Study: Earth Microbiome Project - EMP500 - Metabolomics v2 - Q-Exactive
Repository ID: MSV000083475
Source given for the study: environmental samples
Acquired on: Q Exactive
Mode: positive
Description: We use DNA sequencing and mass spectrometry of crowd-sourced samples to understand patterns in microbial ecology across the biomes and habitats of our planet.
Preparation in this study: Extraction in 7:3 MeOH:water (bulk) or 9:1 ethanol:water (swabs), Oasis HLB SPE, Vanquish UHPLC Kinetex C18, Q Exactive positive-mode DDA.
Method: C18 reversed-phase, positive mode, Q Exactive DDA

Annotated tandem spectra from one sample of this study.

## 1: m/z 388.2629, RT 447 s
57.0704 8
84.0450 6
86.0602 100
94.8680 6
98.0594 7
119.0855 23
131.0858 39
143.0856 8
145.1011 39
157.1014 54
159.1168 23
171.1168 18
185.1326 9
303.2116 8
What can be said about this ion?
Ion formula C27H34NO+; adduct and structure open.
Fragment ions: 57.0704 C4H9+; 84.0450 C4H6NO+; 86.0602 C4H8NO+; 98.0594 C5H8NO+; 119.0855 C9H11+; 131.0858 C10H11+; 143.0856 C11H11+; 145.1011 C11H13+; 157.1014 C12H13+; 159.1168 C12H15+; 171.1168 C13H15+; 185.1326 C14H17+; 303.2116 C23H27+ (loss of C4H7NO)

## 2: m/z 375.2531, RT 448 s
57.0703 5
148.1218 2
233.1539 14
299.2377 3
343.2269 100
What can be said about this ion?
Ion C23H35O4+, likely [M+H]+ of C23H34O4; structure open. Class: Organooxygen compounds.
Fragment ions: 57.0703 C4H9+; 233.1539 C15H21O2+; 343.2269 C22H31O3+ (loss of CH4O)
Ranked candidates for C23H34O4 [M+H]+: COC(=O)C1CCCCC1C(=O)c1cc(C(C)(C)C)c(O)c(C(C)(C)C)c1 (in silico): 0.10; not listed: 0.90

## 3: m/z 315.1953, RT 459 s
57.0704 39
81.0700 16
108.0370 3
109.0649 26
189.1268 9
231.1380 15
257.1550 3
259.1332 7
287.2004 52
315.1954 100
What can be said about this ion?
Ion formula C20H27O3+; adduct and structure open.
Fragment ions: 57.0704 C4H9+; 81.0700 C6H9+; 109.0649 C7H9O+; 189.1268 C13H17O+; 231.1380 C15H19O2+ (loss of C5H8O); 259.1332 C16H19O3+ (loss of C4H8); 287.2004 C19H27O2+ (loss of CO); 315.1954 C20H27O3+ (precursor)

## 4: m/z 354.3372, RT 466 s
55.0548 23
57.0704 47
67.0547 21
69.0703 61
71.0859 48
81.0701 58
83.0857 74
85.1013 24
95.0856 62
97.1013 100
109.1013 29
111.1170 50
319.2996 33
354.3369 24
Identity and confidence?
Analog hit: FA 22:1 amide | [M+H]+ | delta +15.9949 | +O. Formula C22H43NO2, [M+H]+. Probably an extra oxygen (hydroxylated or oxidized form); the site is not known. The link is tentative.
Fragment ions: 55.0548 C4H7+; 57.0704 C4H9+; 67.0547 C5H7+; 69.0703 C5H9+; 71.0859 C5H11+; 81.0701 C6H9+; 83.0857 C6H11+; 85.1013 C6H13+; 95.0856 C7H11+; 97.1013 C7H13+; 109.1013 C8H13+; 111.1170 C8H15+; 319.2996 C22H39O+ (loss of H2O + NH3); 354.3369 C22H44NO2+ (precursor)

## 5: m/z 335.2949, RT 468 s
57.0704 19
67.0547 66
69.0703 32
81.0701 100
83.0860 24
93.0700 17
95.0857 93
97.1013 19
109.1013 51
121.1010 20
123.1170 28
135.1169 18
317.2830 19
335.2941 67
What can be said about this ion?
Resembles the [M+H-H2O]+ spectrum of FA 18:2;O (m/z 279.2319); the precursor differs by +C4H8. Ion formula C22H39O2+. Most simply C4H8 more (longer chain), position undetermined. The formula is firmer than the structure.
Fragment ions: 57.0704 C4H9+; 67.0547 C5H7+; 69.0703 C5H9+; 81.0701 C6H9+; 83.0860 C6H11+; 93.0700 C7H9+; 95.0857 C7H11+; 97.1013 C7H13+; 109.1013 C8H13+; 121.1010 C9H13+; 123.1170 C9H15+; 135.1169 C10H15+; 317.2830 C22H37O+ (loss of H2O); 335.2941 C22H39O2+ (precursor)

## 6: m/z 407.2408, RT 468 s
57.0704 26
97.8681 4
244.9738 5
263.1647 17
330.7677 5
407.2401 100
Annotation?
Unknown.

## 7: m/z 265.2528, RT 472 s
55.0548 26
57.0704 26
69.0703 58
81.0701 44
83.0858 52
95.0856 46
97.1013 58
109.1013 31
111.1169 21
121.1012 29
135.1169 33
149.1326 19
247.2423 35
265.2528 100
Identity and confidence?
Ion formula C18H33O+; adduct and structure open. Class: Fatty Acyls.
Fragment ions: 55.0548 C4H7+; 57.0704 C4H9+; 69.0703 C5H9+; 81.0701 C6H9+; 83.0858 C6H11+; 95.0856 C7H11+; 97.1013 C7H13+; 109.1013 C8H13+; 111.1169 C8H15+; 121.1012 C9H13+; 135.1169 C10H15+; 149.1326 C11H17+; 247.2423 C18H31+ (loss of H2O); 265.2528 C18H33O+ (precursor)

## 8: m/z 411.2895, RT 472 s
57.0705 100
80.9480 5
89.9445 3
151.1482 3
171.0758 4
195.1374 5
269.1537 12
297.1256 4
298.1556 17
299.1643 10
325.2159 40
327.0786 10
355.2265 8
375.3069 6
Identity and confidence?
Ion formula C27H39O3+; adduct and structure open.
Fragment ions: 57.0705 C4H9+; 195.1374 C12H19O2+; 269.1537 C18H21O2+; 298.1556 C19H22O3+•; 299.1643 C19H23O3+; 325.2159 C22H29O2+ (loss of C5H10O); 355.2265 C23H31O3+ (loss of C4H8)

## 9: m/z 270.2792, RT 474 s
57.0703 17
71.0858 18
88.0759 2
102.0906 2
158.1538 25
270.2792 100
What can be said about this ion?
Ion C17H36NO+, likely [M+H]+ of C17H35NO; structure open.
Fragment ions: 57.0703 C4H9+; 71.0858 C5H11+; 88.0759 C4H10NO+; 102.0906 C5H12NO+; 158.1538 C9H20NO+; 270.2792 C17H36NO+ (precursor)
Ranked candidates for C17H35NO [M+H]+: N,N-bis(2-ethylhexyl)formamide, CCCCC(CC)CN(C=O)CC(CC)CCCC: 0.28; N,N-dioctylformamide, CCCCCCCCN(C=O)CCCCCCCC: 0.06; N-octylnonanamide, CCCCCCCCNC(=O)CCCCCCCC: 0.04; not listed: 0.62

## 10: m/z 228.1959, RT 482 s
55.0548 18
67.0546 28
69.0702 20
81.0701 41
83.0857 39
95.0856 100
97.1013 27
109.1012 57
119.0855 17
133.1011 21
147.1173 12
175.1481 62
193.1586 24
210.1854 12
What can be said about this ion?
Ion formula C13H26NO2+; adduct and structure open. Class: Fatty Acyls.
Fragment ions: 55.0548 C4H7+; 67.0546 C5H7+; 69.0702 C5H9+; 81.0701 C6H9+; 83.0857 C6H11+; 95.0856 C7H11+; 97.1013 C7H13+; 109.1012 C8H13+; 119.0855 C9H11+; 133.1011 C10H13+ (loss of C3H13NO2); 147.1173 C11H15+ (loss of C2H11NO2); 175.1481 C13H19+ (loss of 2 H2O + NH3); 193.1586 C13H21O+ (loss of H2O + NH3); 210.1854 C13H24NO+ (loss of H2O)

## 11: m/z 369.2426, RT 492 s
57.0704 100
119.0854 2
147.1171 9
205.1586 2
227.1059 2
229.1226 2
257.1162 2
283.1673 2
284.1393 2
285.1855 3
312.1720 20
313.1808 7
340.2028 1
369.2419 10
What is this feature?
Ion formula probably C24H33O3+.
Fragment ions: 57.0704 C4H9+; 147.1171 C11H15+; 312.1720 C20H24O3+•; 313.1808 C20H25O3+ (loss of C4H8); 369.2419 C24H33O3+ (precursor)

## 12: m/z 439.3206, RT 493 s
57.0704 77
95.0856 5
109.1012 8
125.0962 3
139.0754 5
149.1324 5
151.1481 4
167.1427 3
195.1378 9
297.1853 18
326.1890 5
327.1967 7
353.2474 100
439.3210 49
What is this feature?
Ion formula C29H43O3+; adduct and structure open.
Fragment ions: 57.0704 C4H9+; 95.0856 C7H11+; 109.1012 C8H13+; 139.0754 C8H11O2+; 149.1324 C11H17+; 151.1481 C11H19+; 195.1378 C12H19O2+; 297.1853 C20H25O2+; 327.1967 C21H27O3+; 353.2474 C24H33O2+ (loss of C5H10O); 439.3210 C29H43O3+ (precursor)

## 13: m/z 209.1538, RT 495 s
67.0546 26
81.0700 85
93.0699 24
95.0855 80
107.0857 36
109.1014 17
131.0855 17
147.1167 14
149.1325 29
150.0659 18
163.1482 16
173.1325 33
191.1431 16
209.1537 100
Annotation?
Ion formula C13H21O2+; adduct and structure open.
Fragment ions: 67.0546 C5H7+; 81.0700 C6H9+; 93.0699 C7H9+; 95.0855 C7H11+; 107.0857 C8H11+; 109.1014 C8H13+; 131.0855 C10H11+ (loss of C3H10O2); 147.1167 C11H15+ (loss of C2H6O2); 149.1325 C11H17+ (loss of C2H4O2); 163.1482 C12H19+ (loss of CH2O2); 173.1325 C13H17+ (loss of 2 H2O); 191.1431 C13H19O+ (loss of H2O); 209.1537 C13H21O2+ (precursor)

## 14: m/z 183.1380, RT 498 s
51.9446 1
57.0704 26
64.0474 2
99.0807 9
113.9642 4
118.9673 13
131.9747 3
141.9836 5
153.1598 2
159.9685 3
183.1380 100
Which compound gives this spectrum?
Ion formula C11H19O2+; adduct and structure open.
Fragment ions: 57.0704 C4H9+; 99.0807 C6H11O+ (loss of C5H8O); 183.1380 C11H19O2+ (precursor)

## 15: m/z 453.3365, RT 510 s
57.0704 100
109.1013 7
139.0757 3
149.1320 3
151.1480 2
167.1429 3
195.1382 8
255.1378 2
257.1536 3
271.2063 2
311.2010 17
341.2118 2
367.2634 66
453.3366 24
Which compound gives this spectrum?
Ion formula C30H45O3+; adduct and structure open.
Fragment ions: 57.0704 C4H9+; 109.1013 C8H13+; 195.1382 C12H19O2+; 311.2010 C21H27O2+; 367.2634 C25H35O2+ (loss of C5H10O); 453.3366 C30H45O3+ (precursor)

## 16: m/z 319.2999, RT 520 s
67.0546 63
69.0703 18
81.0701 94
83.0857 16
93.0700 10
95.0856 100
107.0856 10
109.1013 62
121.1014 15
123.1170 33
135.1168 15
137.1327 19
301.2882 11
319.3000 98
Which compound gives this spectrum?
Ion formula C22H39O+; adduct and structure open. Class: Fatty Acyls.
Fragment ions: 67.0546 C5H7+; 69.0703 C5H9+; 81.0701 C6H9+; 83.0857 C6H11+; 93.0700 C7H9+; 95.0856 C7H11+; 107.0856 C8H11+; 109.1013 C8H13+; 121.1014 C9H13+; 123.1170 C9H15+; 135.1168 C10H15+; 137.1327 C10H17+; 301.2882 C22H37+ (loss of H2O); 319.3000 C22H39O+ (precursor)

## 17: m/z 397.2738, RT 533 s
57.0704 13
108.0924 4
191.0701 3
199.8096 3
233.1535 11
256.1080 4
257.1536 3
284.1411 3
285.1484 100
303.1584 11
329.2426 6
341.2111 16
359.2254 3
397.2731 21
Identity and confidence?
Ion formula C26H37O3+; adduct and structure open.
Fragment ions: 57.0704 C4H9+; 233.1535 C15H21O2+; 285.1484 C18H21O3+; 341.2111 C22H29O3+ (loss of C4H8); 397.2731 C26H37O3+ (precursor)

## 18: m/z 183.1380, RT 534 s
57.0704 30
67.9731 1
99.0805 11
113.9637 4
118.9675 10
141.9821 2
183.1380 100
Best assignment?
Ion formula C11H19O2+; adduct and structure open.
Fragment ions: 57.0704 C4H9+; 99.0805 C6H11O+ (loss of C5H8O); 183.1380 C11H19O2+ (precursor)

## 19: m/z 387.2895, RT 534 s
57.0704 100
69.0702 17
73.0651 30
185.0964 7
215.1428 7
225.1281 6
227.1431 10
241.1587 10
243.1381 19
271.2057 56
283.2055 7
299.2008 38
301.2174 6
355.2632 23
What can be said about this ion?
Ion formula probably C25H39O3+.
Fragment ions: 57.0704 C4H9+; 69.0702 C5H9+; 73.0651 C4H9O+; 185.0964 C13H13O+; 215.1428 C15H19O+; 227.1431 C16H19O+; 241.1587 C17H21O+; 243.1381 C16H19O2+; 271.2057 C19H27O+; 283.2055 C20H27O+; 299.2008 C20H27O2+ (loss of C5H12O); 355.2632 C24H35O2+ (loss of CH4O)

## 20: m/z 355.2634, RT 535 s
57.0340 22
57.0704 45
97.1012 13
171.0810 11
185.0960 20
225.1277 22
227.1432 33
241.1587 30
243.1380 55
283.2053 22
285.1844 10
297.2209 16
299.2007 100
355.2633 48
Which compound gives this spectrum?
Ion formula C24H35O2+; adduct and structure open.
Fragment ions: 57.0340 C3H5O+; 57.0704 C4H9+; 97.1012 C7H13+; 171.0810 C12H11O+; 185.0960 C13H13O+; 225.1277 C16H17O+; 227.1432 C16H19O+; 241.1587 C17H21O+; 243.1380 C16H19O2+; 283.2053 C20H27O+ (loss of C4H8O); 285.1844 C19H25O2+ (loss of C5H10); 297.2209 C21H29O+ (loss of C3H6O); 299.2007 C20H27O2+ (loss of C4H8); 355.2633 C24H35O2+ (precursor)

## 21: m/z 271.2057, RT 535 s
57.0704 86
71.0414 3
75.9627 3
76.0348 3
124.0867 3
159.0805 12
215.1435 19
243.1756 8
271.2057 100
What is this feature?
Ion formula C19H27O+; adduct and structure open.
Fragment ions: 57.0704 C4H9+; 159.0805 C11H11O+; 215.1435 C15H19O+ (loss of C4H8); 271.2057 C19H27O+ (precursor)

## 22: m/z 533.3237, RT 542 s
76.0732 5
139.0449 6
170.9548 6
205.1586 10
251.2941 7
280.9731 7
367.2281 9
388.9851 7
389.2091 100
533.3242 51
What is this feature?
No confident match or formula.

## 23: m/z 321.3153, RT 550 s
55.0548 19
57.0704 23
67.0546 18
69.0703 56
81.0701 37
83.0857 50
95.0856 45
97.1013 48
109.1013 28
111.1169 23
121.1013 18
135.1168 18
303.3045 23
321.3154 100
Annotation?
Ion formula C22H41O+; adduct and structure open. Class: Fatty Acyls.
Fragment ions: 55.0548 C4H7+; 57.0704 C4H9+; 67.0546 C5H7+; 69.0703 C5H9+; 81.0701 C6H9+; 83.0857 C6H11+; 95.0856 C7H11+; 97.1013 C7H13+; 109.1013 C8H13+; 111.1169 C8H15+; 121.1013 C9H13+; 135.1168 C10H15+; 303.3045 C22H39+ (loss of H2O); 321.3154 C22H41O+ (precursor)

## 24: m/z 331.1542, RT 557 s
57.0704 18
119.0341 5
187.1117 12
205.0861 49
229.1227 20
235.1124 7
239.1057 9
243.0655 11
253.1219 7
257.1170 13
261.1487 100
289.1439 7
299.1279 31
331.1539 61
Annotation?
Ion formula C19H23O5+; adduct and structure open.
Fragment ions: 57.0704 C4H9+; 119.0341 C4H7O4+; 187.1117 C13H15O+; 205.0861 C12H13O3+; 229.1227 C15H17O2+; 235.1124 C17H15O+ (loss of C2H8O4); 243.0655 C14H11O4+ (loss of C5H12O); 253.1219 C17H17O2+ (loss of C2H6O3); 257.1170 C16H17O3+ (loss of C3H6O2); 261.1487 C16H21O3+ (loss of C3H2O2); 289.1439 C17H21O4+ (loss of C2H2O); 299.1279 C18H19O4+ (loss of CH4O); 331.1539 C19H23O5+ (precursor)

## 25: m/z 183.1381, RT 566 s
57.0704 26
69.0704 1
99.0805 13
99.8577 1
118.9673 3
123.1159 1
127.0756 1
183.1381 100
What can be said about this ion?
Ion formula C11H19O2+; adduct and structure open.
Fragment ions: 57.0704 C4H9+; 99.0805 C6H11O+ (loss of C5H8O); 127.0756 C7H11O2+ (loss of C4H8); 183.1381 C11H19O2+ (precursor)

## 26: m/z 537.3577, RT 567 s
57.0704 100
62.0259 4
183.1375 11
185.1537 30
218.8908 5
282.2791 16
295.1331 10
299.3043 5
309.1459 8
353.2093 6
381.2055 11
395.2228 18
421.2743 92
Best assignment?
Not annotated.

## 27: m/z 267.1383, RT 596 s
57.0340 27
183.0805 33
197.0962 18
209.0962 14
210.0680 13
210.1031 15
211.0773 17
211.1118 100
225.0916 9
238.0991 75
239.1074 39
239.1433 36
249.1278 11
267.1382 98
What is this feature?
Ion formula C18H19O2+; adduct and structure open.
Fragment ions: 57.0340 C3H5O+; 183.0805 C13H11O+ (loss of C5H8O); 197.0962 C14H13O+ (loss of C4H6O); 209.0962 C15H13O+ (loss of C3H6O); 210.0680 C14H10O2+•; 210.1031 C15H14O+•; 211.1118 C15H15O+ (loss of C3H4O); 225.0916 C15H13O2+ (loss of C3H6); 238.0991 C16H14O2+•; 239.1074 C16H15O2+ (loss of C2H4); 239.1433 C17H19O+ (loss of CO); 249.1278 C18H17O+ (loss of H2O); 267.1382 C18H19O2+ (precursor)

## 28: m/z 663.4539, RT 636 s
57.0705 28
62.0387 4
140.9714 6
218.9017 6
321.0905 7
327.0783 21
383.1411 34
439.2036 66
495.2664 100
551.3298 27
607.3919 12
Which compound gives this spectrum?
No confident match or formula.

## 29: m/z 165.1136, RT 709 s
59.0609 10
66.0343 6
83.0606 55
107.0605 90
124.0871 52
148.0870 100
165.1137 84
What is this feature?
Ion formula C8H13N4+; adduct and structure open.
Fragment ions: 59.0609 C2H7N2+; 66.0343 C4H4N+ (loss of C4H9N3); 83.0606 C4H7N2+ (loss of C4H6N2); 107.0605 C6H7N2+ (loss of C2H6N2); 124.0871 C6H10N3+ (loss of C2H3N); 148.0870 C8H10N3+ (loss of NH3); 165.1137 C8H13N4+ (precursor)

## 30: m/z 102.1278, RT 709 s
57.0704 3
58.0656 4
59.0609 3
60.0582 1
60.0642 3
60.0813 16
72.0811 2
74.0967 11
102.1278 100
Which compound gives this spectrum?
Ion formula C6H16N+; adduct and structure open. Class: Organonitrogen compounds.
Fragment ions: 57.0704 C4H9+ (loss of C2H7N); 58.0656 C3H8N+ (loss of C3H8); 60.0813 C3H10N+ (loss of C3H6); 72.0811 C4H10N+ (loss of C2H6); 74.0967 C4H12N+ (loss of C2H4); 102.1278 C6H16N+ (precursor)

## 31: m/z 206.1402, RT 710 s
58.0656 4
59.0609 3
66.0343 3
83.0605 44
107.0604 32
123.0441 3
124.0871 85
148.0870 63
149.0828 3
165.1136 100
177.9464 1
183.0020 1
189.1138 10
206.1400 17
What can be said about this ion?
Ion formula C10H16N5+; adduct and structure open.
Fragment ions: 58.0656 C3H8N+; 83.0605 C4H7N2+; 107.0604 C6H7N2+ (loss of C4H9N3); 124.0871 C6H10N3+ (loss of C4H6N2); 148.0870 C8H10N3+ (loss of C2H6N2); 165.1136 C8H13N4+ (loss of C2H3N); 189.1138 C10H13N4+ (loss of NH3); 206.1400 C10H16N5+ (precursor)
